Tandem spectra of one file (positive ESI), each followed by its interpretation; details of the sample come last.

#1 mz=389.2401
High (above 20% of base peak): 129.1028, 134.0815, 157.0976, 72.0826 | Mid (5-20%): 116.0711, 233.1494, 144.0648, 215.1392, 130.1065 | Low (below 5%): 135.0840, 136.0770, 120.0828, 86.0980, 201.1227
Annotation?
Likely formula C17H32N4O6 ([M+H]+, ion C17H33N4O6+). Retention 142 s.
Annotated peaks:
- 116.0711: C5H10NO2+
- 134.0815: C5H12NO3+
- 157.0976: C7H13N2O2+
- 215.1392: C10H19N2O3+
- 233.1494: C10H21N2O4+

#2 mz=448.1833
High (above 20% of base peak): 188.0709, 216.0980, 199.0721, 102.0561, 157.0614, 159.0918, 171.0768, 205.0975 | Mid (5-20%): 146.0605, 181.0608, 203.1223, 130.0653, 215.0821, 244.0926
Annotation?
Likely formula C20H25N5O7 ([M+H]+, ion C20H26N5O7+). Retention 142 s.
Chance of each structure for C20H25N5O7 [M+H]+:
- NC(=O)CC(N)C(=O)NC(CCC(=O)O)C(=O)NC(Cc1c[nH]c2ccccc12)C(=O)O, p=0.50
- other, p=0.50
Annotated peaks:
- 102.0561: C4H8NO2+
- 130.0653: C9H8N+
- 146.0605: C9H8NO+
- 157.0614: C6H9N2O3+
- 159.0918: C10H11N2+
- 171.0768: C7H11N2O3+
- 181.0608: C8H9N2O3+
- 188.0709: C11H10NO2+
- 199.0721: C8H11N2O4+
- 205.0975: C11H13N2O2+
- 215.0821: C12H11N2O2+
- 216.0980: C8H14N3O4+
- 244.0926: C9H14N3O5+

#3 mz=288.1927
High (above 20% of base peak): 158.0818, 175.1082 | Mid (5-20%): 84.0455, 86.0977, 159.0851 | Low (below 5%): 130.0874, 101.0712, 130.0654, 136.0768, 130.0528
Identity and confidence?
Likely formula C13H25N3O4 ([M+H]+, ion C13H26N3O4+). Likely class: Carboxylic acids and derivatives. Retention 144 s.
Annotated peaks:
- 84.0455: C4H6NO+
- 86.0977: C5H12N+
- 158.0818: C7H12NO3+
- 175.1082: C7H15N2O3+

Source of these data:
Source given for the study: food metagenome
Mass spectrometer: maXis
Run details: material: Kiwi_fruit_raw; extract: ethanol-water (19:1); food category: food_source_plant; setting: solid material, frozen; method: C18 reverse phase UHPLC, ESI positive, Bruker maXis impact HD
Dataset: GFOP - Food - Beverage - Data set 1
Repository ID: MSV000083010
